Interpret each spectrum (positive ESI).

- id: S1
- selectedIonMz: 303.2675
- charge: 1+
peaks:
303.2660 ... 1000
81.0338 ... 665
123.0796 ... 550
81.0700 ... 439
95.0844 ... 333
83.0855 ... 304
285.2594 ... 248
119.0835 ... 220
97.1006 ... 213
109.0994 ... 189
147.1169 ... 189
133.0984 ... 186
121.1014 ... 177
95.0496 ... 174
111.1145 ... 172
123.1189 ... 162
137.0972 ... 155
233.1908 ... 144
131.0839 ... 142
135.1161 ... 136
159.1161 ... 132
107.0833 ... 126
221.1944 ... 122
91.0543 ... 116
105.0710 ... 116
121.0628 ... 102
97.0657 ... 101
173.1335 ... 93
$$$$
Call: Ion formula C21H35O+; adduct and structure open. Estimated probability 1.00. Eluted at 7.3 min.
Chance of each structure for C21H34O [M+H]+: 2-[(8Z,11Z)-heptadeca-8,11-dienyl]furan, CCCCCC=CCC=CCCCCCCCc1ccco1: 0.11 | not listed: 0.89
Annotated peaks: 81.0338: C5H5O+ | 81.0700: C6H9+ | 83.0855: C6H11+ | 91.0543: C7H7+ | 95.0496: C6H7O+ | 95.0844: C7H11+ | 97.1006: C7H13+ | 109.0994: C8H13+ | 121.1014: C9H13+ | 123.0796: C8H11O+ | 131.0839: C10H11+ | 135.1161: C10H15+ | 147.1169: C11H15+ | 159.1161: C12H15+ | 303.2660: C21H35O+ (precursor)

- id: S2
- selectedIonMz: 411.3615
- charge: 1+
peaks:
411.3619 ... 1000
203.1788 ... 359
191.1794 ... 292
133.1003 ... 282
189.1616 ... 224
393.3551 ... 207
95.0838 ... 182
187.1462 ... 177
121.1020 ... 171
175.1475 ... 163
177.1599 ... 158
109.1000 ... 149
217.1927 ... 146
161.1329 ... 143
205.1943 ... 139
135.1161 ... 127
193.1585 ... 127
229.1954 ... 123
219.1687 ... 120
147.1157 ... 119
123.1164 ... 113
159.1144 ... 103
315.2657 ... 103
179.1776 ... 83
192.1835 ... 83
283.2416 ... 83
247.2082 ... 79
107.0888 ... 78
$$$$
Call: Ion formula C29H47O+; adduct and structure open. Estimated probability 1.00. Eluted at 7.3 min.
Annotated peaks: 95.0838: C7H11+ | 109.1000: C8H13+ | 123.1164: C9H15+ | 133.1003: C10H13+ | 135.1161: C10H15+ | 147.1157: C11H15+ | 175.1475: C13H19+ | 179.1776: C13H23+ | 187.1462: C14H19+ | 189.1616: C14H21+ | 191.1794: C14H23+ | 193.1585: C13H21O+ | 203.1788: C15H23+ | 205.1943: C15H25+ | 217.1927: C16H25+ | 283.2416: C21H31+ | 315.2657: C22H35O+ (C7H12 lost) | 411.3619: C29H47O+ (precursor)

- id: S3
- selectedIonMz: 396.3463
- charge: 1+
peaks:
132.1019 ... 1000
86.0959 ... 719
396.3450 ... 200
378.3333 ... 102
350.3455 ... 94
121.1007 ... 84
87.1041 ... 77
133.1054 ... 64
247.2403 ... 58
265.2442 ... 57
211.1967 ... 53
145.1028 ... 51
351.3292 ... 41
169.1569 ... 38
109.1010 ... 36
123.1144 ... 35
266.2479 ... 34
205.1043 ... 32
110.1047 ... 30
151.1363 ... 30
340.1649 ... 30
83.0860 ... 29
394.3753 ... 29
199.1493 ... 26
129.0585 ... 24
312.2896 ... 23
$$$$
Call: [M+H]+ of C24H45NO3. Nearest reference: FA 18:1 amide of leucine; the fit is partial. Belongs to N-acyl amide. Eluted at 7.6 min.
Annotated peaks: 83.0860: C6H11+ | 86.0959: C5H12N+ | 109.1010: C8H13+ | 121.1007: C9H13+ | 132.1019: C6H14NO2+ | 247.2403: C18H31+ | 396.3450: C24H46NO3+ (precursor)

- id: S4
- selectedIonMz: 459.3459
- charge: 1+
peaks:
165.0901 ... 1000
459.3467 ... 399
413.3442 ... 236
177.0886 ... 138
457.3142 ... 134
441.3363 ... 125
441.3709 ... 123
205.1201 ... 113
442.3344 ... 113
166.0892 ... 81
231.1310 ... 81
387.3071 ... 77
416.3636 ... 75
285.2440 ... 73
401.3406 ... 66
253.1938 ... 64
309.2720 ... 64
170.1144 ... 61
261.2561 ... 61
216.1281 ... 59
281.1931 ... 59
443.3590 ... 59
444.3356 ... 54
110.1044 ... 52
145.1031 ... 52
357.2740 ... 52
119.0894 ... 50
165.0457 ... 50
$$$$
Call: Ion formula C29H47O4+; adduct and structure open. Estimated probability 0.98. Eluted at 7.8 min.
Annotated peaks: 165.0901: C10H13O2+ | 205.1201: C13H17O2+ | 253.1938: C19H25+ | 261.2561: C19H33+ | 357.2740: C24H37O2+ | 401.3406: C27H45O2+ (C2H2O2 lost) | 441.3363: C29H45O3+ (H2O lost) | 459.3467: C29H47O4+ (precursor)

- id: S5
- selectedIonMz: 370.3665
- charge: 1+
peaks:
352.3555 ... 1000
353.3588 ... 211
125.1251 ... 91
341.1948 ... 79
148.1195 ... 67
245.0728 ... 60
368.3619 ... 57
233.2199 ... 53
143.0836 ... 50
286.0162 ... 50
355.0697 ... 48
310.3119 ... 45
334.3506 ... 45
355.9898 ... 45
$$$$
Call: Ion formula C23H48NO2+; adduct and structure open. Estimated probability 0.98. Eluted at 8.3 min.
Annotated peaks: 352.3555: C23H46NO+ (H2O lost)

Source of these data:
Organism or sample type: Homo sapiens
MS platform: maXis impact HD
Study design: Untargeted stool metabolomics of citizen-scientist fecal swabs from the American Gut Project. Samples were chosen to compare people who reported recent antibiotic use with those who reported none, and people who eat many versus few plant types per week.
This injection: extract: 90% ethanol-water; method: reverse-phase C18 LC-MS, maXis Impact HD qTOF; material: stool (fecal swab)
Data set: American Gut Phase 1 - Metabolomics
Keywords: human, stool, fecal, metabolome
Repository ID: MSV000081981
